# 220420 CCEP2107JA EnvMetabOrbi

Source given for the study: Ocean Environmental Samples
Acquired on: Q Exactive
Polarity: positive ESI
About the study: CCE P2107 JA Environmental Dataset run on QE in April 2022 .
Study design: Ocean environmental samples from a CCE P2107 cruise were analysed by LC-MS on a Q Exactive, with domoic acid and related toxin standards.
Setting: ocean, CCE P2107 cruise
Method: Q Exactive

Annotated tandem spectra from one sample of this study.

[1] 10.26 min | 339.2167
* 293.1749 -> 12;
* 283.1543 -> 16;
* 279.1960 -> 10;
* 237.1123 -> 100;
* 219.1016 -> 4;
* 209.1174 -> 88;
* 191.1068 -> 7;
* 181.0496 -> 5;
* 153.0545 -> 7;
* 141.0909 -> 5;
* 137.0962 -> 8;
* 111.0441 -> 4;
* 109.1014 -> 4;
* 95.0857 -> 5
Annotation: C19H31O5+; most likely C19H30O5 as [M+H]+. No structure assigned. Estimated probability 0.94.
Fragment ions: m/z 293.1749 C17H25O4+ (C2H6O lost); m/z 283.1543 C15H23O5+ (C4H8 lost); m/z 279.1960 C17H27O3+ (C2H4O2 lost); m/z 237.1123 C13H17O4+ (C6H14O lost); m/z 209.1174 C12H17O3+ (C7H14O2 lost); m/z 191.1068 C12H15O2+ (C7H16O3 lost); m/z 181.0496 C9H9O4+ (C10H22O lost); m/z 153.0545 C8H9O3+ (C11H22O2 lost); m/z 141.0909 C8H13O2+ (C11H18O3 lost); m/z 137.0962 C9H13O+; m/z 111.0441 C6H7O2+; m/z 109.1014 C8H13+; m/z 95.0857 C7H11+

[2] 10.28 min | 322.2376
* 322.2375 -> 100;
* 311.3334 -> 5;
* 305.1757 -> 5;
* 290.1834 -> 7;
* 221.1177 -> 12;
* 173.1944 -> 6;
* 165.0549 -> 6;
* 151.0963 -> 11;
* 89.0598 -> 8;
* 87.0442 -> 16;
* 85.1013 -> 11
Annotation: The ion is C19H32NO3+. Estimated probability 0.98.
Fragment ions: m/z 322.2375 C19H32NO3+ (precursor); m/z 221.1177 C13H17O3+ (C6H15N lost); m/z 165.0549 C9H9O3+ (C10H23N lost); m/z 87.0442 C4H7O2+; m/z 85.1013 C6H13+

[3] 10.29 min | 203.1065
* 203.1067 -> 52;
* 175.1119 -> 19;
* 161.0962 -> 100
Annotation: The ion is C13H15O2+. Estimated probability 1.00.
Fragment ions: m/z 203.1067 C13H15O2+ (precursor); m/z 175.1119 C12H15O+ (CO lost); m/z 161.0962 C11H13O+ (C2H2O lost)

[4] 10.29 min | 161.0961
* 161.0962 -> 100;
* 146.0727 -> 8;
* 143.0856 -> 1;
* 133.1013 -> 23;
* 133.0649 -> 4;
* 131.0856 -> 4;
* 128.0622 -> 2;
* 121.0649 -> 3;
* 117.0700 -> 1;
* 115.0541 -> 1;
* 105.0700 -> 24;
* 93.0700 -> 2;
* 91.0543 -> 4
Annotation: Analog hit: 4-Phenyl-3-buten-2-one | CC(=O)C=Cc1ccccc1 | [M+H]+ | delta +14.0157 | +CH2. Formula C11H12O, [M+H]+. Reads as one more CH2 (methylated form or homolog). The formula is firmer than the structure. Possibly an in-source product of 3.
Fragment ions: m/z 161.0962 C11H13O+ (precursor); m/z 146.0727 C10H10O+•; m/z 143.0856 C11H11+ (H2O lost); m/z 133.1013 C10H13+ (CO lost); m/z 131.0856 C10H11+ (CH2O lost); m/z 121.0649 C8H9O+ (C3H4 lost); m/z 117.0700 C9H9+ (C2H4O lost); m/z 115.0541 C9H7+ (C2H6O lost); m/z 105.0700 C8H9+ (C3H4O lost); m/z 93.0700 C7H9+ (C4H4O lost); m/z 91.0543 C7H7+ (C4H6O lost)

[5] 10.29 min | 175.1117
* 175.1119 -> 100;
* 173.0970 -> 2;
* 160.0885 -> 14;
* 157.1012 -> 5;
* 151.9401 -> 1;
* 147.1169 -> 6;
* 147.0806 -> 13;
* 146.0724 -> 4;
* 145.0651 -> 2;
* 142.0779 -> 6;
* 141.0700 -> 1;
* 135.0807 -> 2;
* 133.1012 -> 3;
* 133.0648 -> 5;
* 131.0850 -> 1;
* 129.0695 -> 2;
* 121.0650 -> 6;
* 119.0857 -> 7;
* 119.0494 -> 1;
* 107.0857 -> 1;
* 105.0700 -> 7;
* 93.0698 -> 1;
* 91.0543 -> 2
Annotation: The ion is C12H15O+. Estimated probability 1.00.
Fragment ions: m/z 175.1119 C12H15O+ (precursor); m/z 160.0885 C11H12O+•; m/z 157.1012 C12H13+ (H2O lost); m/z 147.1169 C11H15+ (CO lost); m/z 147.0806 C10H11O+ (C2H4 lost); m/z 146.0724 C10H10O+•; m/z 145.0651 C10H9O+ (C2H6 lost); m/z 142.0779 C11H10+•; m/z 141.0700 C11H9+ (CH6O lost); m/z 135.0807 C9H11O+ (C3H4 lost); m/z 133.1012 C10H13+ (C2H2O lost); m/z 133.0648 C9H9O+ (C3H6 lost); m/z 131.0850 C10H11+ (C2H4O lost); m/z 129.0695 C10H9+ (C2H6O lost); m/z 121.0650 C8H9O+ (C4H6 lost); m/z 119.0857 C9H11+ (C3H4O lost); m/z 119.0494 C8H7O+ (C4H8 lost); m/z 107.0857 C8H11+ (C4H4O lost); m/z 105.0700 C8H9+ (C4H6O lost); m/z 93.0698 C7H9+ (C5H6O lost); m/z 91.0543 C7H7+ (C5H8O lost)

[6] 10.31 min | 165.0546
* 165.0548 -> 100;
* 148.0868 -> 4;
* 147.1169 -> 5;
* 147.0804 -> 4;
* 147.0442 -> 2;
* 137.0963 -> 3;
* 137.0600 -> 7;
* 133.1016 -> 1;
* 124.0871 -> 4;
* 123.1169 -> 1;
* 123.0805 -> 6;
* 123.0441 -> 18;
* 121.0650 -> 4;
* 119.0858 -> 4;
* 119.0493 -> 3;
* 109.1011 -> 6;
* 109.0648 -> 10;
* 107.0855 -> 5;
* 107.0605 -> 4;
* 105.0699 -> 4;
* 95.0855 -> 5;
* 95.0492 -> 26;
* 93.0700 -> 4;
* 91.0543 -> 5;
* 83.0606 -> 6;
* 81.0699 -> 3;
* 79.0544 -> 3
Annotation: The ion is C9H9O3+. Estimated probability 1.00.
Fragment ions: m/z 165.0548 C9H9O3+ (precursor); m/z 147.0442 C9H7O2+ (H2O lost); m/z 137.0600 C8H9O2+ (CO lost); m/z 123.0441 C7H7O2+ (C2H2O lost); m/z 121.0650 C8H9O+ (CO2 lost); m/z 119.0493 C8H7O+ (CH2O2 lost); m/z 109.0648 C7H9O+ (C2O2 lost); m/z 95.0492 C6H7O+ (C3H2O2 lost); m/z 93.0700 C7H9+ (C2O3 lost); m/z 91.0543 C7H7+ (C2H2O3 lost); m/z 81.0699 C6H9+ (C3O3 lost); m/z 79.0544 C6H7+ (C3H2O3 lost)

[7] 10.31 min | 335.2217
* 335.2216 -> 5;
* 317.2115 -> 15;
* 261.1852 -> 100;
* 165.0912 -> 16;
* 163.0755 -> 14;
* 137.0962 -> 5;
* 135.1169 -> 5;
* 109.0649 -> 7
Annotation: The ion is C20H31O4+. Estimated probability 1.00.
Fragment ions: m/z 335.2216 C20H31O4+ (precursor); m/z 317.2115 C20H29O3+ (H2O lost); m/z 261.1852 C17H25O2+ (C3H6O2 lost); m/z 165.0912 C10H13O2+ (C10H18O2 lost); m/z 163.0755 C10H11O2+ (C10H20O2 lost); m/z 137.0962 C9H13O+ (C11H18O3 lost); m/z 135.1169 C10H15+; m/z 109.0649 C7H9O+

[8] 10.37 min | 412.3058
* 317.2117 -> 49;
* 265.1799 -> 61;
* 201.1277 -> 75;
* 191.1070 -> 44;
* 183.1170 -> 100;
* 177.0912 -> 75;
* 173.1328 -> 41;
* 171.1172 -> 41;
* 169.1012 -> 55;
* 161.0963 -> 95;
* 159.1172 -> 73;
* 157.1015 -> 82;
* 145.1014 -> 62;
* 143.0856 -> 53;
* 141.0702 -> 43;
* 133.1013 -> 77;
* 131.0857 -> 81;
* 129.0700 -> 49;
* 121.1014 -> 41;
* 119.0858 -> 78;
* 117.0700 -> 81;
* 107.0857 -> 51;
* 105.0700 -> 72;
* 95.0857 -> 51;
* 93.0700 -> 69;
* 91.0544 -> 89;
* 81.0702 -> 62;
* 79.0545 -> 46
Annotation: The ion is C23H42NO5+. Estimated probability 0.91.
Fragment ions: m/z 317.2117 C20H29O3+ (C3H13NO2 lost); m/z 265.1799 C16H25O3+ (C7H17NO2 lost); m/z 201.1277 C14H17O+; m/z 191.1070 C12H15O2+; m/z 183.1170 C14H15+; m/z 177.0912 C11H13O2+; m/z 173.1328 C13H17+; m/z 171.1172 C13H15+; m/z 169.1012 C13H13+; m/z 161.0963 C11H13O+; m/z 159.1172 C12H15+; m/z 157.1015 C12H13+; m/z 145.1014 C11H13+; m/z 143.0856 C11H11+; m/z 141.0702 C11H9+; m/z 133.1013 C10H13+; m/z 131.0857 C10H11+; m/z 129.0700 C10H9+; m/z 121.1014 C9H13+; m/z 119.0858 C9H11+; m/z 117.0700 C9H9+; m/z 107.0857 C8H11+; m/z 105.0700 C8H9+; m/z 95.0857 C7H11+; m/z 93.0700 C7H9+; m/z 91.0544 C7H7+; m/z 81.0702 C6H9+; m/z 79.0545 C6H7+

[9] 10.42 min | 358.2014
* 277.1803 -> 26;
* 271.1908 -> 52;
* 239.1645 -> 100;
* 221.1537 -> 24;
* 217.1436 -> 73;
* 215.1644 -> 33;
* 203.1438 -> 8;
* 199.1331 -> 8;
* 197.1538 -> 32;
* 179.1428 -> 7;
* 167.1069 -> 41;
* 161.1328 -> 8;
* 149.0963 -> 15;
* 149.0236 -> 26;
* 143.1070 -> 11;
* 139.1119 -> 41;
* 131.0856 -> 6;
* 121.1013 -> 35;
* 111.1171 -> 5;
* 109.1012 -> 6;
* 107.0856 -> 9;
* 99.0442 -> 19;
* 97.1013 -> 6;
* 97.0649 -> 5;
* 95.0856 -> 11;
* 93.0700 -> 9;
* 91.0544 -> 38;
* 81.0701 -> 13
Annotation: The ion is C21H28NO4+. Estimated probability 0.97.
Fragment ions: m/z 277.1803 C17H25O3+ (C4H3NO lost); m/z 239.1645 C14H23O3+ (C7H5NO lost); m/z 221.1537 C14H21O2+ (C7H7NO2 lost); m/z 217.1436 C11H21O4+ (C10H7N lost); m/z 215.1644 C12H23O3+ (C9H5NO lost); m/z 203.1438 C14H19O+ (C7H9NO3 lost); m/z 199.1331 C11H19O3+ (C10H9NO lost); m/z 197.1538 C12H21O2+ (C9H7NO2 lost); m/z 179.1428 C12H19O+ (C9H9NO3 lost); m/z 167.1069 C10H15O2+ (C11H13NO2 lost); m/z 161.1328 C12H17+ (C9H11NO4 lost); m/z 149.0963 C10H13O+; m/z 149.0236 C8H5O3+; m/z 143.1070 C8H15O2+; m/z 139.1119 C9H15O+; m/z 131.0856 C10H11+; m/z 121.1013 C9H13+; m/z 111.1171 C8H15+; m/z 109.1012 C8H13+; m/z 107.0856 C8H11+; m/z 99.0442 C5H7O2+; m/z 97.1013 C7H13+; m/z 97.0649 C6H9O+; m/z 95.0856 C7H11+; m/z 93.0700 C7H9+; m/z 91.0544 C7H7+; m/z 81.0701 C6H9+

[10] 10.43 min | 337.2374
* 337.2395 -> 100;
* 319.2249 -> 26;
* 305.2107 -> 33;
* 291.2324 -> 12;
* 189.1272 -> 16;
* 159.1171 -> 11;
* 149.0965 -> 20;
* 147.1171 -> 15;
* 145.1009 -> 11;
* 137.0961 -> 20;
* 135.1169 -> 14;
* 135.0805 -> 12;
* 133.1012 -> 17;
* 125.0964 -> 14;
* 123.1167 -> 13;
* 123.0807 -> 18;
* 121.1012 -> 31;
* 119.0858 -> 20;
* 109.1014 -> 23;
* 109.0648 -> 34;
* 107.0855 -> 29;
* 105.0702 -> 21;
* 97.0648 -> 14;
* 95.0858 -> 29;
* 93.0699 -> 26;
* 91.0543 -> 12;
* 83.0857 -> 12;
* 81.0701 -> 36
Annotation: The ion is C20H33O4+. Estimated probability 1.00.
Fragment ions: m/z 337.2395 C20H33O4+ (precursor); m/z 305.2107 C19H29O3+ (CH4O lost); m/z 291.2324 C19H31O2+ (CH2O2 lost); m/z 189.1272 C13H17O+ (C7H16O3 lost); m/z 159.1171 C12H15+ (C8H18O4 lost); m/z 149.0965 C10H13O+ (C10H20O3 lost); m/z 147.1171 C11H15+ (C9H18O4 lost); m/z 145.1009 C11H13+ (C9H20O4 lost); m/z 137.0961 C9H13O+; m/z 135.1169 C10H15+; m/z 135.0805 C9H11O+; m/z 133.1012 C10H13+; m/z 125.0964 C8H13O+; m/z 123.1167 C9H15+; m/z 123.0807 C8H11O+; m/z 121.1012 C9H13+; m/z 119.0858 C9H11+; m/z 109.1014 C8H13+; m/z 109.0648 C7H9O+; m/z 107.0855 C8H11+; m/z 105.0702 C8H9+; m/z 97.0648 C6H9O+; m/z 95.0858 C7H11+; m/z 93.0699 C7H9+; m/z 91.0543 C7H7+; m/z 83.0857 C6H11+; m/z 81.0701 C6H9+

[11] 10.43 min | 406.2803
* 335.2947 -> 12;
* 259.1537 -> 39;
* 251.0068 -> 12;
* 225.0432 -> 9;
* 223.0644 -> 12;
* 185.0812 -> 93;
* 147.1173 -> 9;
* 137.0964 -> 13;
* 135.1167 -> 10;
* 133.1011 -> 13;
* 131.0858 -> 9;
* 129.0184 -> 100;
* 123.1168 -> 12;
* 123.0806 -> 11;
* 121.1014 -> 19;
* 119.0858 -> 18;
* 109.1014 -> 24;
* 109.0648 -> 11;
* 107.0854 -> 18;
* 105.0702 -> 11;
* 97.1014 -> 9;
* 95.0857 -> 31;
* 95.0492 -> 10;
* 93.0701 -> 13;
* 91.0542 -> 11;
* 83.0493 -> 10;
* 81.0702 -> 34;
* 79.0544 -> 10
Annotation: C20H40NO7+; most likely C20H36O7 as [M+NH4]+. No structure assigned. Estimated probability 0.99.
Fragment ions: m/z 259.1537 C13H23O5+ (C7H17NO2 lost); m/z 185.0812 C9H13O4+; m/z 147.1173 C11H15+; m/z 137.0964 C9H13O+; m/z 135.1167 C10H15+; m/z 133.1011 C10H13+; m/z 131.0858 C10H11+; m/z 129.0184 C5H5O4+; m/z 123.1168 C9H15+; m/z 123.0806 C8H11O+; m/z 121.1014 C9H13+; m/z 119.0858 C9H11+; m/z 109.1014 C8H13+; m/z 109.0648 C7H9O+; m/z 107.0854 C8H11+; m/z 105.0702 C8H9+; m/z 97.1014 C7H13+; m/z 95.0857 C7H11+; m/z 95.0492 C6H7O+; m/z 93.0701 C7H9+; m/z 91.0542 C7H7+; m/z 83.0493 C5H7O+; m/z 81.0702 C6H9+; m/z 79.0544 C6H7+

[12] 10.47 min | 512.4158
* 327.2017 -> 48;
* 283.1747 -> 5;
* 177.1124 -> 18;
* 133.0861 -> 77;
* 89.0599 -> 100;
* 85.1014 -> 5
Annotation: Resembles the [M+NH4]+ spectrum of Polidocanol (CCCCCCCCCCCCOCCOCCOCCOCCOCCOCCOCCOCCOCCO, m/z 600.4681); the precursor differs by -C4H8O2. Ion C26H58NO8+, neutral C26H54O8. Treat the relationship as a lead only.
Fragment ions: m/z 327.2017 C14H31O8+ (C12H27N lost); m/z 283.1747 C12H27O7+; m/z 177.1124 C8H17O4+; m/z 133.0861 C6H13O3+; m/z 89.0599 C4H9O2+; m/z 85.1014 C6H13+

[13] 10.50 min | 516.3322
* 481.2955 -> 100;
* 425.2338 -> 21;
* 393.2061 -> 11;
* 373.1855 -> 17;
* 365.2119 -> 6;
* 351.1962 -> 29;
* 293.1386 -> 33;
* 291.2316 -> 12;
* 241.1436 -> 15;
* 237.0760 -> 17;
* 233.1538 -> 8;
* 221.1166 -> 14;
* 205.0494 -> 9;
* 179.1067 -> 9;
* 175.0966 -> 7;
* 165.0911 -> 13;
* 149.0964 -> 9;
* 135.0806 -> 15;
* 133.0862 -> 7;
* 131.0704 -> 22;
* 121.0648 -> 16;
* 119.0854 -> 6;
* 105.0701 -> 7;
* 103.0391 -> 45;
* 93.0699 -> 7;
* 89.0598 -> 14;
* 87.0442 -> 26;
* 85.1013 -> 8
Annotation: C30H46NO6+; most likely C30H42O6 as [M+NH4]+. No structure assigned. Estimated probability 0.93.
Fragment ions: m/z 481.2955 C30H41O5+ (H2O + NH3 lost); m/z 293.1386 C16H21O5+; m/z 291.2316 C19H31O2+; m/z 241.1436 C13H21O4+; m/z 237.0760 C12H13O5+; m/z 233.1538 C15H21O2+; m/z 221.1166 C13H17O3+; m/z 205.0494 C11H9O4+; m/z 179.1067 C11H15O2+; m/z 175.0966 C8H15O4+; m/z 165.0911 C10H13O2+; m/z 149.0964 C10H13O+; m/z 135.0806 C9H11O+; m/z 131.0704 C6H11O3+; m/z 121.0648 C8H9O+; m/z 119.0854 C9H11+; m/z 105.0701 C8H9+; m/z 103.0391 C4H7O3+; m/z 93.0699 C7H9+; m/z 87.0442 C4H7O2+; m/z 85.1013 C6H13+

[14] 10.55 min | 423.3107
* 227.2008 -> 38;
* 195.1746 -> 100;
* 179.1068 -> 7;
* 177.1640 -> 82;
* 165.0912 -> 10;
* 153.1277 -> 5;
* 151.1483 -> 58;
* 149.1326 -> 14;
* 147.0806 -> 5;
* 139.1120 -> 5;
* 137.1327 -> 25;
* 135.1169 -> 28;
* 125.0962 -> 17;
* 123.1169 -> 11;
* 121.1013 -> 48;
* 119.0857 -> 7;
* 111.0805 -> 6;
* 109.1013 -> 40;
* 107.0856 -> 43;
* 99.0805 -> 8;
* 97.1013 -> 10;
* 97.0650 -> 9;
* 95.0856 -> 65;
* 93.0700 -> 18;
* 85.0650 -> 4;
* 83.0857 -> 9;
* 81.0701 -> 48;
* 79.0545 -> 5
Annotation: The ion is C25H43O5+. Estimated probability 0.99.
Fragment ions: m/z 227.2008 C14H27O2+ (C11H16O3 lost); m/z 195.1746 C13H23O+; m/z 179.1068 C11H15O2+; m/z 177.1640 C13H21+; m/z 165.0912 C10H13O2+; m/z 153.1277 C10H17O+; m/z 151.1483 C11H19+; m/z 149.1326 C11H17+; m/z 147.0806 C10H11O+; m/z 139.1120 C9H15O+; m/z 137.1327 C10H17+; m/z 135.1169 C10H15+; m/z 125.0962 C8H13O+; m/z 123.1169 C9H15+; m/z 121.1013 C9H13+; m/z 119.0857 C9H11+; m/z 111.0805 C7H11O+; m/z 109.1013 C8H13+; m/z 107.0856 C8H11+; m/z 99.0805 C6H11O+; m/z 97.1013 C7H13+; m/z 97.0650 C6H9O+; m/z 95.0856 C7H11+; m/z 93.0700 C7H9+; m/z 85.0650 C5H9O+; m/z 83.0857 C6H11+; m/z 81.0701 C6H9+; m/z 79.0545 C6H7+

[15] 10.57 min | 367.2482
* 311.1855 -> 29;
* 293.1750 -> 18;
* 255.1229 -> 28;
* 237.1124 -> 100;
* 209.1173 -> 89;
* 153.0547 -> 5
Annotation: Tentative composition C21H35O5+. Estimated probability 0.87.
Fragment ions: m/z 311.1855 C17H27O5+ (C4H8 lost); m/z 293.1750 C17H25O4+ (C4H10O lost); m/z 255.1229 C13H19O5+ (C8H16 lost); m/z 237.1124 C13H17O4+ (C8H18O lost); m/z 209.1173 C12H17O3+ (C9H18O2 lost); m/z 153.0547 C8H9O3+

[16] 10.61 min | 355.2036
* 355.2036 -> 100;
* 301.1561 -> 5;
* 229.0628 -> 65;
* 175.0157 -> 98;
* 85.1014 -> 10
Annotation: C19H32O4P+; most likely C19H31O4P as [M+H]+. No structure assigned. Estimated probability 0.93.
Fragment ions: m/z 355.2036 C19H32O4P+ (precursor); m/z 301.1561 C15H26O4P+ (C4H6 lost); m/z 229.0628 C10H14O4P+ (C9H18 lost); m/z 175.0157 C6H8O4P+ (C13H24 lost); m/z 85.1014 C6H13+

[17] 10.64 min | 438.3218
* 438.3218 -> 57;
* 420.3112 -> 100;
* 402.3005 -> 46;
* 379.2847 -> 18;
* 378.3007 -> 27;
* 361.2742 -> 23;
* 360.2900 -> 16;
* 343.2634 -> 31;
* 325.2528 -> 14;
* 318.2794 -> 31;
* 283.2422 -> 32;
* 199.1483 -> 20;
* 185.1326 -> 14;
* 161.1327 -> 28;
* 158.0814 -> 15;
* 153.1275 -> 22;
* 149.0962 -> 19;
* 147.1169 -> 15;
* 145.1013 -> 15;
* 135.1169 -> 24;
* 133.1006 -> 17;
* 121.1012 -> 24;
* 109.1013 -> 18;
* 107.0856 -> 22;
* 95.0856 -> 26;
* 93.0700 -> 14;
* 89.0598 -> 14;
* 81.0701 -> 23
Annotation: The ion is C25H44NO5+. Estimated probability 0.99.
Fragment ions: m/z 438.3218 C25H44NO5+ (precursor); m/z 420.3112 C25H42NO4+ (H2O lost); m/z 402.3005 C25H40NO3+ (2 H2O lost); m/z 379.2847 C23H39O4+ (C2H5NO lost); m/z 378.3007 C23H40NO3+ (C2H4O2 lost); m/z 361.2742 C23H37O3+ (C2H7NO2 lost); m/z 360.2900 C23H38NO2+ (C2H6O3 lost); m/z 343.2634 C23H35O2+ (C2H9NO3 lost); m/z 325.2528 C23H33O+ (C2H11NO4 lost); m/z 318.2794 C21H36NO+ (C4H8O4 lost); m/z 199.1483 C15H19+; m/z 185.1326 C14H17+; m/z 161.1327 C12H17+; m/z 158.0814 C7H12NO3+; m/z 153.1275 C10H17O+; m/z 149.0962 C10H13O+; m/z 147.1169 C11H15+; m/z 145.1013 C11H13+; m/z 135.1169 C10H15+; m/z 133.1006 C10H13+; m/z 121.1012 C9H13+; m/z 109.1013 C8H13+; m/z 107.0856 C8H11+; m/z 95.0856 C7H11+; m/z 93.0700 C7H9+; m/z 81.0701 C6H9+

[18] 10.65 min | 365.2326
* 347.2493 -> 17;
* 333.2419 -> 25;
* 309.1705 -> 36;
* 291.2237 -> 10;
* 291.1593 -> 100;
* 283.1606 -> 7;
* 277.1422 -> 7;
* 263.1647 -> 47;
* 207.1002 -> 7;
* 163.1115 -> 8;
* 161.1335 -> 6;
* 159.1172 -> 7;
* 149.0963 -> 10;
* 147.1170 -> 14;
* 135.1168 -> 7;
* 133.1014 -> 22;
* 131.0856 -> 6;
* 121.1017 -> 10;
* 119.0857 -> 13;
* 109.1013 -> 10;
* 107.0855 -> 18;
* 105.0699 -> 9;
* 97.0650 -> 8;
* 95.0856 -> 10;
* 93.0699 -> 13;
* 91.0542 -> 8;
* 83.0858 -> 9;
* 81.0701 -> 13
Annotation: The ion is C21H33O5+. Estimated probability 0.96.
Fragment ions: m/z 309.1705 C17H25O5+ (C4H8 lost); m/z 291.1593 C17H23O4+ (C4H10O lost); m/z 263.1647 C16H23O3+ (C5H10O2 lost); m/z 163.1115 C11H15O+; m/z 161.1335 C12H17+; m/z 159.1172 C12H15+; m/z 149.0963 C10H13O+; m/z 147.1170 C11H15+; m/z 135.1168 C10H15+; m/z 133.1014 C10H13+; m/z 131.0856 C10H11+; m/z 121.1017 C9H13+; m/z 119.0857 C9H11+; m/z 109.1013 C8H13+; m/z 107.0855 C8H11+; m/z 105.0699 C8H9+; m/z 97.0650 C6H9O+; m/z 95.0856 C7H11+; m/z 93.0699 C7H9+; m/z 91.0542 C7H7+; m/z 83.0858 C6H11+; m/z 81.0701 C6H9+

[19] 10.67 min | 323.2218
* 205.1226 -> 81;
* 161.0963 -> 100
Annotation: C19H31O4+; most likely C19H30O4 as [M+H]+. No structure assigned. Estimated probability 0.98.
Fragment ions: m/z 205.1226 C13H17O2+ (C6H14O2 lost); m/z 161.0963 C11H13O+ (C8H18O3 lost)
Ranked candidates for C19H30O4 [M+H]+: CCCCOCCOCCOC(=O)c1ccc(C(C)(C)C)cc1 (in silico), p=0.21; something else, p=0.79

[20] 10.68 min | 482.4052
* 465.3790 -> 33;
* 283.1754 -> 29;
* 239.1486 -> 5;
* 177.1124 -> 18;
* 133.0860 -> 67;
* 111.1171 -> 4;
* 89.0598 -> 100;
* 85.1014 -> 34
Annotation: C25H56NO7+; most likely C25H52O7 as [M+NH4]+. No structure assigned. Estimated probability 0.99.
Fragment ions: m/z 465.3790 C25H53O7+ (NH3 lost); m/z 283.1754 C12H27O7+ (C13H29N lost); m/z 239.1486 C10H23O6+; m/z 111.1171 C8H15+; m/z 85.1014 C6H13+
Ranked candidates for C25H52O7 [M+NH4]+: CCCCCCCCCCCCCOCCOCCOCCOCCOCCOCCO, p=0.30; CC(C)CCCCCCCCCCOCCOCCOCCOCCOCCOCCO, p=0.09; something else, p=0.61
